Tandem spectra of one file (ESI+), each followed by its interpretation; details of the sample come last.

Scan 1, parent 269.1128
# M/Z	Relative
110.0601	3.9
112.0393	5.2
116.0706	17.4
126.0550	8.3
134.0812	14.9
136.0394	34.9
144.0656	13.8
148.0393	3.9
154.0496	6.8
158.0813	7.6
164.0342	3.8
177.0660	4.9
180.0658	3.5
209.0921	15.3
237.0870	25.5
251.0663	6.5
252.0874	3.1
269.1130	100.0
The ion is C12H17N2O5+. (p = 1.00). Retention 35 s.
Fragment ions: 110.0601 = C6H8NO+; 112.0393 = C5H6NO2+; 116.0706 = C5H10NO2+; 126.0550 = C6H8NO2+; 134.0812 = C5H12NO3+; 136.0394 = C7H6NO2+; 144.0656 = C6H10NO3+; 148.0393 = C8H6NO2+; 154.0496 = C7H8NO3+; 158.0813 = C7H12NO3+; 164.0342 = C8H6NO3+; 177.0660 = C9H9N2O2+; 180.0658 = C9H10NO3+; 209.0921 = C10H13N2O3+; 237.0870 = C11H13N2O4+; 252.0874 = C12H14NO5+; 269.1130 = precursor

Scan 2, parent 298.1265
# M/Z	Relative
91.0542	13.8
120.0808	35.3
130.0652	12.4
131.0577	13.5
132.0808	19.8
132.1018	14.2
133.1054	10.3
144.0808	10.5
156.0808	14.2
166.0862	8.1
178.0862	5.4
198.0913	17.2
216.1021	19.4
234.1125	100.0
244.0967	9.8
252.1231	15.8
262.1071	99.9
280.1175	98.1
Ion C14H20NO6+, likely [M+H]+ of C14H19NO6; structure open. (p = 0.97). Retention 34 s.
Structure candidates for C14H19NO6 [M+H]+, most likely first: 24% O=C(O)C(Cc1ccccc1)NCC1(O)OCC(O)C1O; 19% O=C(O)C(Cc1ccccc1)NCC(=O)C(O)C(O)CO; 57% not listed
Fragment ions: 91.0542 = C7H7+; 120.0808 = C8H10N+; 130.0652 = C9H8N+; 132.0808 = C9H10N+; 132.1018 = C6H14NO2+; 144.0808 = C10H10N+; 156.0808 = C11H10N+; 166.0862 = C9H12NO2+; 178.0862 = C10H12NO2+; 198.0913 = C13H12NO+; 216.1021 = C13H14NO2+; 234.1125 = C13H16NO3+; 244.0967 = C14H14NO3+; 252.1231 = C13H18NO4+; 262.1071 = C14H16NO4+; 280.1175 = C14H18NO5+

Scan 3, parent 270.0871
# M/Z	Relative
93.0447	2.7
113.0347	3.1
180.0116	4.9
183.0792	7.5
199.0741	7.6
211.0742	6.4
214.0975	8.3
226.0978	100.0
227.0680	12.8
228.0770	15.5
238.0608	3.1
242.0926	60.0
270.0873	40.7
Ion C14H12N3O3+; neutral C14H11N3O3, RDBE 11; structure open. Retention 48 s.
Fragment ions: 214.0975 = C12H12N3O+; 226.0978 = C13H12N3O+; 227.0680 = C12H9N3O2+•; 228.0770 = C12H10N3O2+; 242.0926 = C13H12N3O2+; 270.0873 = precursor

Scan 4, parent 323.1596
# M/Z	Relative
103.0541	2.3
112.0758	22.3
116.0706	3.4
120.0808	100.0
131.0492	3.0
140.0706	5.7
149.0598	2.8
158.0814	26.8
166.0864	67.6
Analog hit: Glutamylphenylalanine | NC(CCC(=O)NC(Cc1ccccc1)C(=O)O)C(=O)O | [M+H]+ | delta +28.0313 | +C2H4. So [M+H]+ of C16H22N2O5. Treat the relationship as a lead only. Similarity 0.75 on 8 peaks. Retention 31 s.
Fragment ions: 103.0541 = C8H7+; 112.0758 = C6H10NO+; 120.0808 = C8H10N+; 131.0492 = C9H7O+; 149.0598 = C9H9O2+; 158.0814 = C7H12NO3+; 166.0864 = C9H12NO2+

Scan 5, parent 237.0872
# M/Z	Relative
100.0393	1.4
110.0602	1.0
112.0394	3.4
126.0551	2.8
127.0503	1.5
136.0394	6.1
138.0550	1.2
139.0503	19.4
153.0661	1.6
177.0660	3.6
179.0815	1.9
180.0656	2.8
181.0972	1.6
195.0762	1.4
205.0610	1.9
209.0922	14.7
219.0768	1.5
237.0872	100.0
The ion is C11H13N2O4+. (p = 0.99). Retention 50 s.
Fragment ions: 100.0393 = C4H6NO2+; 110.0602 = C6H8NO+; 112.0394 = C5H6NO2+; 126.0551 = C6H8NO2+; 127.0503 = C5H7N2O2+; 136.0394 = C7H6NO2+; 138.0550 = C7H8NO2+; 139.0503 = C6H7N2O2+; 153.0661 = C7H9N2O2+; 177.0660 = C9H9N2O2+; 179.0815 = C9H11N2O2+; 180.0656 = C9H10NO3+; 181.0972 = C9H13N2O2+; 195.0762 = C9H11N2O3+; 205.0610 = C10H9N2O3+; 209.0922 = C10H13N2O3+; 219.0768 = C11H11N2O3+; 237.0872 = precursor

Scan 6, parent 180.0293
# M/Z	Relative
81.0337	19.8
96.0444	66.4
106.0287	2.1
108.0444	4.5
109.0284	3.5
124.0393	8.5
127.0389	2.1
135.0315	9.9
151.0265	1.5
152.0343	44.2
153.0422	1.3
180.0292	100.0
The ion is C8H6NO4+. (p = 0.99). Retention 42 s.
Fragment ions: 81.0337 = C5H5O+; 96.0444 = C5H6NO+; 108.0444 = C6H6NO+; 109.0284 = C6H5O2+; 124.0393 = C6H6NO2+; 135.0315 = C7H5NO2+•; 152.0343 = C7H6NO3+; 180.0292 = precursor

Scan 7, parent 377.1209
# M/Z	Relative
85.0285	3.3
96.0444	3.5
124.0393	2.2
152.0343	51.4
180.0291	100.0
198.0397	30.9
Ion C14H21N2O10+, likely [M+NH4]+ of C14H17NO10; structure open. (p = 0.91). Retention 53 s.
Structure candidates for C14H17NO10 [M+NH4]+, most likely first: 38% TRIBOA-glucoside, O=C1C(OC2OC(CO)C(O)C(O)C2O)Oc2cc(O)ccc2N1O; 3% Triglochinin, N#CC(OC1OC(CO)C(O)C(O)C1O)=C(C=CC(=O)O)CC(=O)O; 59% not listed
Fragment ions: 152.0343 = C7H6NO3+; 180.0291 = C8H6NO4+; 198.0397 = C8H8NO5+

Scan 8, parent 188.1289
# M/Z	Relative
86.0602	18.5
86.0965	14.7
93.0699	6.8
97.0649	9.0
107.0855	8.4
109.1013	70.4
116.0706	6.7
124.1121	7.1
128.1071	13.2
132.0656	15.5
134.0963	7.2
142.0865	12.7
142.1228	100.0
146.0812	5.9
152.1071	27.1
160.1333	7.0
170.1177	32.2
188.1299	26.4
The ion is C9H18NO3+. (p = 1.00). Retention 30 s.
Fragment ions: 86.0602 = C4H8NO+; 86.0965 = C5H12N+; 93.0699 = C7H9+; 97.0649 = C6H9O+; 107.0855 = C8H11+; 109.1013 = C8H13+; 116.0706 = C5H10NO2+; 124.1121 = C8H14N+; 128.1071 = C7H14NO+; 132.0656 = C5H10NO3+; 134.0963 = C9H12N+; 142.0865 = C7H12NO2+; 142.1228 = C8H16NO+; 146.0812 = C6H12NO3+; 152.1071 = C9H14NO+; 160.1333 = C8H18NO2+; 170.1177 = C9H16NO2+; 188.1299 = precursor

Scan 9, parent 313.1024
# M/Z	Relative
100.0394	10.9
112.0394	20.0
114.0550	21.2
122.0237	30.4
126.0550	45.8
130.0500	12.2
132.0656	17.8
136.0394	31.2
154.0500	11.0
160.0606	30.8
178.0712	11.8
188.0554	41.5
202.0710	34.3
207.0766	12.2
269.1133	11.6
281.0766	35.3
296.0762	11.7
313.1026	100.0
Ion C13H17N2O7+; neutral C13H16N2O7, RDBE 7; structure open. Retention 33 s.
Fragment ions: 100.0394 = C4H6NO2+; 112.0394 = C5H6NO2+; 114.0550 = C5H8NO2+; 122.0237 = C6H4NO2+; 126.0550 = C6H8NO2+; 130.0500 = C5H8NO3+; 132.0656 = C5H10NO3+; 136.0394 = C7H6NO2+; 154.0500 = C7H8NO3+; 160.0606 = C6H10NO4+; 178.0712 = C6H12NO5+; 188.0554 = C7H10NO5+; 202.0710 = C8H12NO5+; 207.0766 = C10H11N2O3+; 269.1133 = C12H17N2O5+; 281.0766 = C12H13N2O6+; 296.0762 = C13H14NO7+; 313.1026 = precursor

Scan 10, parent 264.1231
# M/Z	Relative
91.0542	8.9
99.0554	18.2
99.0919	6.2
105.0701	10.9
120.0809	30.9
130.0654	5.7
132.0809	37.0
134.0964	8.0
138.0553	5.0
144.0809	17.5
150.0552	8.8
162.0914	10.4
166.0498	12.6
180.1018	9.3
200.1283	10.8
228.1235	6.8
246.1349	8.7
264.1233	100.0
The ion is C14H18NO4+. (p = 1.00). Retention 30 s.
Fragment ions: 91.0542 = C7H7+; 105.0701 = C8H9+; 120.0809 = C8H10N+; 130.0654 = C9H8N+; 132.0809 = C9H10N+; 134.0964 = C9H12N+; 138.0553 = C7H8NO2+; 144.0809 = C10H10N+; 150.0552 = C8H8NO2+; 162.0914 = C10H12NO+; 166.0498 = C8H8NO3+; 180.1018 = C10H14NO2+; 264.1233 = precursor

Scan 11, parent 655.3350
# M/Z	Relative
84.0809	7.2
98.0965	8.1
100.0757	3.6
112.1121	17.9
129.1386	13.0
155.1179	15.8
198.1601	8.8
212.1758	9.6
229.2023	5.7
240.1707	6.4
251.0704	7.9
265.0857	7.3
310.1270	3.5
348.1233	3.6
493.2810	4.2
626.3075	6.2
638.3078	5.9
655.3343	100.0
Ion C34H47N4O9+, likely [M+H]+ of C34H46N4O9; structure open. (p = 0.94). Retention 32 s.
Fragment ions: 84.0809 = C5H10N+; 98.0965 = C6H12N+; 100.0757 = C5H10NO+; 112.1121 = C7H14N+; 129.1386 = C7H17N2+; 155.1179 = C8H15N2O+; 198.1601 = C10H20N3O+; 212.1758 = C11H22N3O+; 229.2023 = C11H25N4O+; 240.1707 = C12H22N3O2+; 251.0704 = C16H11O3+; 265.0857 = C17H13O3+; 348.1233 = C21H18NO4+; 493.2810 = C28H37N4O4+; 626.3075 = C33H44N3O9+; 638.3078 = C34H44N3O9+; 655.3343 = precursor

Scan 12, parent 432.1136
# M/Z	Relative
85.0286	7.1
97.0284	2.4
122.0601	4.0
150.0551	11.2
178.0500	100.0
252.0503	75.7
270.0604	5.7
The ion is C17H22NO12+. (p = 0.92). Retention 55 s.
Fragment ions: 85.0286 = C4H5O2+; 122.0601 = C7H8NO+; 150.0551 = C8H8NO2+; 178.0500 = C9H8NO3+; 252.0503 = C11H10NO6+; 270.0604 = C11H12NO7+

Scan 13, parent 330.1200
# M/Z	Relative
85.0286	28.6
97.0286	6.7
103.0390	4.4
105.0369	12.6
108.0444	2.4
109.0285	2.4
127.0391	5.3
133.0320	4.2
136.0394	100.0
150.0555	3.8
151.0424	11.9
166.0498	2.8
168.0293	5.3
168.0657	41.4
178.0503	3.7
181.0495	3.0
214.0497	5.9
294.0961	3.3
Ion C14H20NO8+, likely [M+H]+ of C14H19NO8; structure open. (p = 0.96). Retention 49 s.
Structure candidates for C14H19NO8 [M+H]+, most likely first: 15% COC(=O)c1cccc(OC2OC(CO)C(O)C(O)C2O)c1N (in silico); 9% COC(=O)c1cc(N)ccc1OC1OC(CO)C(O)C(O)C1O; 76% not listed
Fragment ions: 85.0286 = C4H5O2+; 97.0286 = C5H5O2+; 103.0390 = C4H7O3+; 127.0391 = C6H7O3+; 136.0394 = C7H6NO2+; 168.0293 = C7H6NO4+; 168.0657 = C8H10NO3+; 214.0497 = C12H8NO3+

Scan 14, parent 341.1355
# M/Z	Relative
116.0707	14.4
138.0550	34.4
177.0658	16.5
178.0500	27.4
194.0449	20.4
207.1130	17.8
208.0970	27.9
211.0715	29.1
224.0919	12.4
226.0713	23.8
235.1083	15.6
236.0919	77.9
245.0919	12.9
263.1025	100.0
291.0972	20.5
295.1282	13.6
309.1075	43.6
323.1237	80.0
Ion C15H21N2O7+, likely [M+H]+ of C15H20N2O7; structure open. (p = 0.93). Retention 39 s.
Fragment ions: 116.0707 = C5H10NO2+; 138.0550 = C7H8NO2+; 177.0658 = C9H9N2O2+; 178.0500 = C9H8NO3+; 194.0449 = C9H8NO4+; 207.1130 = C11H15N2O2+; 208.0970 = C11H14NO3+; 211.0715 = C9H11N2O4+; 224.0919 = C11H14NO4+; 226.0713 = C10H12NO5+; 235.1083 = C12H15N2O3+; 236.0919 = C12H14NO4+; 245.0919 = C13H13N2O3+; 263.1025 = C13H15N2O4+; 291.0972 = C14H15N2O5+; 295.1282 = C14H19N2O5+; 309.1075 = C14H17N2O6+; 323.1237 = C15H19N2O6+

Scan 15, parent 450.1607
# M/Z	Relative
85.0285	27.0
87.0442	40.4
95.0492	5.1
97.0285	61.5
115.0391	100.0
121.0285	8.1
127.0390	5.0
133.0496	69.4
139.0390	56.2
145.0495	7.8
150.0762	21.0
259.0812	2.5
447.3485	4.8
The ion is C18H28NO12+. (p = 1.00). Retention 46 s.
Fragment ions: 85.0285 = C4H5O2+; 87.0442 = C4H7O2+; 95.0492 = C6H7O+; 97.0285 = C5H5O2+; 115.0391 = C5H7O3+; 121.0285 = C7H5O2+; 127.0390 = C6H7O3+; 133.0496 = C5H9O4+; 139.0390 = C7H7O3+; 145.0495 = C6H9O4+; 150.0762 = C5H12NO4+

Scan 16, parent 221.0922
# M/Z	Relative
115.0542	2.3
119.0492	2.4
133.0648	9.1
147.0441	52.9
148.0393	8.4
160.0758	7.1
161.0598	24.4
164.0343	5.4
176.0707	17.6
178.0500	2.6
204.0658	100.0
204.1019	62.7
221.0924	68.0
Ion C11H13N2O3+, likely [M+H]+ of C11H12N2O3; structure open. (p = 0.94). Retention 60 s.
Structure candidates for C11H12N2O3 [M+H]+, most likely first: 11% 5-hydroxy-l-tryptophan, NC(Cc1c[nH]c2ccc(O)cc12)C(=O)O; 89% not listed
Fragment ions: 133.0648 = C9H9O+; 147.0441 = C9H7O2+; 148.0393 = C8H6NO2+; 160.0758 = C10H10NO+; 161.0598 = C10H9O2+; 164.0343 = C8H6NO3+; 176.0707 = C10H10NO2+; 204.0658 = C11H10NO3+; 221.0924 = precursor

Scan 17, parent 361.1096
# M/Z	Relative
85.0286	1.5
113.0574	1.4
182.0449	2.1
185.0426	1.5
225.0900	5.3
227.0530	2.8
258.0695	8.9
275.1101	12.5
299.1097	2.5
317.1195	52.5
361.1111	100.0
Ion C13H22NaO10+, likely [M+Na]+ of C13H22O10; structure open. (p = 0.94). Retention 44 s.
Fragment ions: 227.0530 = C8H12NaO6+; 275.1101 = C10H20NaO7+; 299.1097 = C12H20NaO7+; 317.1195 = C12H22NaO8+; 361.1111 = precursor

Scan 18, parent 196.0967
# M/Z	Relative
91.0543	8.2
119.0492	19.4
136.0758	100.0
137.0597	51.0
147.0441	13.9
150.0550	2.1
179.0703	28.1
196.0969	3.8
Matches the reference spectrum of Tyrosine methyl ester. Formula C10H13NO3, ion [M+H]+, structure COC(=O)C(N)Cc1ccc(O)cc1. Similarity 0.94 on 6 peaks. Retention 41 s.
Fragment ions: 91.0543 = C7H7+ benzyl/tropylium; 119.0492 = C8H7O+; 136.0758 = C8H10NO+ tyrosine immonium; 137.0597 = C8H9O2+; 147.0441 = C9H7O2+; 179.0703 = C10H11O3+; 196.0969 = precursor

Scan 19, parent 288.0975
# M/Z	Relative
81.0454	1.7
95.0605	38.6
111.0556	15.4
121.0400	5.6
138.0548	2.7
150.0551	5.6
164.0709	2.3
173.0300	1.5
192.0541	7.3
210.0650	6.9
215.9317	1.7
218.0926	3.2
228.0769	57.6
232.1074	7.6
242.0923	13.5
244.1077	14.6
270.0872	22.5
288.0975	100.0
The ion is C14H14N3O4+. (p = 0.94). Retention 61 s.
Fragment ions: 95.0605 = C5H7N2+; 111.0556 = C5H7N2O+; 121.0400 = C6H5N2O+; 138.0548 = C7H8NO2+; 150.0551 = C8H8NO2+; 218.0926 = C11H12N3O2+; 228.0769 = C12H10N3O2+; 232.1074 = C12H14N3O2+; 242.0923 = C13H12N3O2+; 244.1077 = C13H14N3O2+; 270.0872 = C14H12N3O3+; 288.0975 = precursor

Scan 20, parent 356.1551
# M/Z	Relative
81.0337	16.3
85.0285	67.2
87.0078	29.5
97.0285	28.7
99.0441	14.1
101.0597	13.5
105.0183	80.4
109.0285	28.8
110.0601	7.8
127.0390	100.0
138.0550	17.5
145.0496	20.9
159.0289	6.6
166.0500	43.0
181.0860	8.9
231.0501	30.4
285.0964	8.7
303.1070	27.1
The ion is C13H26NO10+. (p = 1.00). Retention 44 s.
Fragment ions: 81.0337 = C5H5O+; 85.0285 = C4H5O2+; 87.0078 = C3H3O3+; 97.0285 = C5H5O2+; 99.0441 = C5H7O2+; 101.0597 = C5H9O2+; 105.0183 = C3H5O4+; 109.0285 = C6H5O2+; 127.0390 = C6H7O3+; 145.0496 = C6H9O4+; 159.0289 = C6H7O5+; 166.0500 = C8H8NO3+; 181.0860 = C10H13O3+; 285.0964 = C13H17O7+; 303.1070 = C13H19O8+

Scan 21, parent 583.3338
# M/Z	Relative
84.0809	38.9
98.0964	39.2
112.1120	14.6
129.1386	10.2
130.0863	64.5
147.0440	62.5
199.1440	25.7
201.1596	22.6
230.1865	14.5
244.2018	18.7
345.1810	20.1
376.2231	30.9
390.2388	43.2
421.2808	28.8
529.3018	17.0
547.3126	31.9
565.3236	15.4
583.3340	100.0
Ion C28H47N4O9+, likely [M+H]+ of C28H46N4O9; structure open. (p = 0.92). Retention 63 s.
Fragment ions: 84.0809 = C5H10N+; 98.0964 = C6H12N+; 112.1120 = C7H14N+; 129.1386 = C7H17N2+; 130.0863 = C6H12NO2+; 147.0440 = C9H7O2+; 199.1440 = C10H19N2O2+; 201.1596 = C10H21N2O2+; 230.1865 = C11H24N3O2+; 244.2018 = C12H26N3O2+; 345.1810 = C19H25N2O4+; 376.2231 = C20H30N3O4+; 390.2388 = C21H32N3O4+; 421.2808 = C22H37N4O4+; 529.3018 = C28H41N4O6+; 547.3126 = C28H43N4O7+; 565.3236 = C28H45N4O8+; 583.3340 = precursor

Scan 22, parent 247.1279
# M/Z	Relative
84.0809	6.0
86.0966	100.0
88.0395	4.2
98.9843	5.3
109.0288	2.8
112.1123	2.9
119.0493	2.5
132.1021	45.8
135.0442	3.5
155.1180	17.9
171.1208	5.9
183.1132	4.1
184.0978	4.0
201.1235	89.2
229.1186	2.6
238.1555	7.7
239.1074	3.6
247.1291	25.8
Ion C10H19N2O5+, likely [M+H]+ of C10H18N2O5; structure open. (p = 0.96). Retention 48 s.
Structure candidates for C10H18N2O5 [M+H]+, most likely first: 43% beta-Aspartylleucine, CC(C)CC(NC(=O)CC(N)C(=O)O)C(=O)O; 3% Asp-Ile, CCC(C)C(NC(=O)C(N)CC(=O)O)C(=O)O; 54% not listed
Fragment ions: 84.0809 = C5H10N+; 86.0966 = C5H12N+; 88.0395 = C3H6NO2+; 132.1021 = C6H14NO2+; 155.1180 = C8H15N2O+; 183.1132 = C9H15N2O2+; 184.0978 = C9H14NO3+; 201.1235 = C9H17N2O3+; 247.1291 = precursor

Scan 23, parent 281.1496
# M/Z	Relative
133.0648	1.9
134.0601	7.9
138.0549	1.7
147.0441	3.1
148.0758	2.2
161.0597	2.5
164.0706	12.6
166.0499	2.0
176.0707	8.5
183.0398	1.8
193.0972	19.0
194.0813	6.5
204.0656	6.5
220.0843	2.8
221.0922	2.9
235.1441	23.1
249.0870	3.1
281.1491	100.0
Best ion formula, uncertain: C14H21N2O4+. (p = 0.65). Retention 52 s.
Structure candidates for C14H20N2O4 [M+H]+, most likely first: 18% CC(C)NCC(=O)NC(Cc1ccc(O)cc1)C(=O)O; 82% not listed
Fragment ions: 133.0648 = C9H9O+; 134.0601 = C8H8NO+; 138.0549 = C7H8NO2+; 147.0441 = C9H7O2+; 148.0758 = C9H10NO+; 161.0597 = C10H9O2+; 164.0706 = C9H10NO2+; 166.0499 = C8H8NO3+; 176.0707 = C10H10NO2+; 183.0398 = C7H7N2O4+; 193.0972 = C10H13N2O2+; 194.0813 = C10H12NO3+; 204.0656 = C11H10NO3+; 220.0843 = C11H12N2O3+•; 221.0922 = C11H13N2O3+; 235.1441 = C13H19N2O2+; 281.1491 = precursor

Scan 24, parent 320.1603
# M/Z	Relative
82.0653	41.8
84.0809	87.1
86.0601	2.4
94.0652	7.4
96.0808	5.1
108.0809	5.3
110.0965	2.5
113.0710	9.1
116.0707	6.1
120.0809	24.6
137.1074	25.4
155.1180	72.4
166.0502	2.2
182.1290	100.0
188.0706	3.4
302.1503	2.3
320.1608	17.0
C16H22N3O4+ fits the precursor and fragments; [M+H]+ of C16H21N3O4. Structure not assigned. Retention 63 s.
Fragment ions: 82.0653 = C5H8N+; 84.0809 = C5H10N+; 94.0652 = C6H8N+; 96.0808 = C6H10N+; 108.0809 = C7H10N+; 113.0710 = C5H9N2O+; 116.0707 = C5H10NO2+; 120.0809 = C8H10N+; 137.1074 = C8H13N2+; 155.1180 = C8H15N2O+; 182.1290 = C9H16N3O+; 320.1608 = precursor

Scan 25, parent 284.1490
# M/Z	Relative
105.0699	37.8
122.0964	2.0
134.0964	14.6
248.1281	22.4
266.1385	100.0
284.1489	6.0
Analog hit: a known compound | OCC(O)C(O)C(O)C(CO)NCCc1ccccc1 | [M+H]+ | delta -2.0157 | -H2. That gives C14H21NO5 ([M+H]+). Reads as two fewer hydrogens (one more ring or double bond). Retention 54 s.
Fragment ions: 105.0699 = C8H9+; 122.0964 = C8H12N+; 134.0964 = C9H12N+; 248.1281 = C14H18NO3+; 266.1385 = C14H20NO4+; 284.1489 = precursor

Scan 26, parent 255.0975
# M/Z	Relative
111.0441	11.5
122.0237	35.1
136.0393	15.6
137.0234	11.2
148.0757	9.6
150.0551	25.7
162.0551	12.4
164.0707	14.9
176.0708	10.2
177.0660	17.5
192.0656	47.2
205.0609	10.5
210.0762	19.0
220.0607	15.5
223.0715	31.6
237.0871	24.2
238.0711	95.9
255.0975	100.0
The ion is C11H15N2O5+. (p = 1.00). Retention 59 s.
Fragment ions: 111.0441 = C6H7O2+; 122.0237 = C6H4NO2+; 136.0393 = C7H6NO2+; 137.0234 = C7H5O3+; 148.0757 = C9H10NO+; 150.0551 = C8H8NO2+; 162.0551 = C9H8NO2+; 164.0707 = C9H10NO2+; 176.0708 = C10H10NO2+; 177.0660 = C9H9N2O2+; 192.0656 = C10H10NO3+; 205.0609 = C10H9N2O3+; 210.0762 = C10H12NO4+; 220.0607 = C11H10NO4+; 223.0715 = C10H11N2O4+; 237.0871 = C11H13N2O4+; 238.0711 = C11H12NO5+; 255.0975 = precursor

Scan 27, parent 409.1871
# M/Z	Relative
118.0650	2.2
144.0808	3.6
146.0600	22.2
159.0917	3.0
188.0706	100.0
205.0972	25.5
The ion is C22H25N4O4+. Class: Indoles and derivatives. (p = 0.99). Retention 64 s.
Structure candidates for C11H12N2O2 [2M+H]+, most likely first: 30% Tryptophan, NC(Cc1c[nH]c2ccccc12)C(=O)O; 70% not listed
Fragment ions: 146.0600 = C9H8NO+; 188.0706 = C11H10NO2+; 205.0972 = C11H13N2O2+

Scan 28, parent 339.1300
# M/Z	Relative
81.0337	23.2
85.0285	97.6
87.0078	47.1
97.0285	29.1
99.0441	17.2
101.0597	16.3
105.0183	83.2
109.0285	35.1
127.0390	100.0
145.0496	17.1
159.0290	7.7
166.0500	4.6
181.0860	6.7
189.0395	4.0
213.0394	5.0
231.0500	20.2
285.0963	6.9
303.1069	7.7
Ion C13H23O10+, likely [M+H]+ of C13H22O10; structure open. (p = 0.99). Retention 43 s.
Fragment ions: 81.0337 = C5H5O+; 85.0285 = C4H5O2+; 87.0078 = C3H3O3+; 97.0285 = C5H5O2+; 99.0441 = C5H7O2+; 101.0597 = C5H9O2+; 105.0183 = C3H5O4+; 109.0285 = C6H5O2+; 127.0390 = C6H7O3+; 145.0496 = C6H9O4+; 159.0290 = C6H7O5+; 181.0860 = C10H13O3+; 285.0963 = C13H17O7+; 303.1069 = C13H19O8+

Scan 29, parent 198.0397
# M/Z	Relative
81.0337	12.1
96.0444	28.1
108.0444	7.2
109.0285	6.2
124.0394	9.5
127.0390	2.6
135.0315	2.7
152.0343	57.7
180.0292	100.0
The ion is C8H8NO5+. (p = 1.00). Retention 59 s.
Fragment ions: 81.0337 = C5H5O+; 96.0444 = C5H6NO+; 108.0444 = C6H6NO+; 109.0285 = C6H5O2+; 124.0394 = C6H6NO2+; 152.0343 = C7H6NO3+; 180.0292 = C8H6NO4+

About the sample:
Organism or sample type: Zea mays, Bacillus subtilis
Instrument: Q-Exactive
Study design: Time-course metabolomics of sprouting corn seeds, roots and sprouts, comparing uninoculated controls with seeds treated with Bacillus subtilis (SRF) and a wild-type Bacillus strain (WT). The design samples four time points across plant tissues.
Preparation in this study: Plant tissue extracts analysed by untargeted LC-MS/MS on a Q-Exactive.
This injection: material: sprout; time: time point T4
Title: Corn Time Laps II
Repository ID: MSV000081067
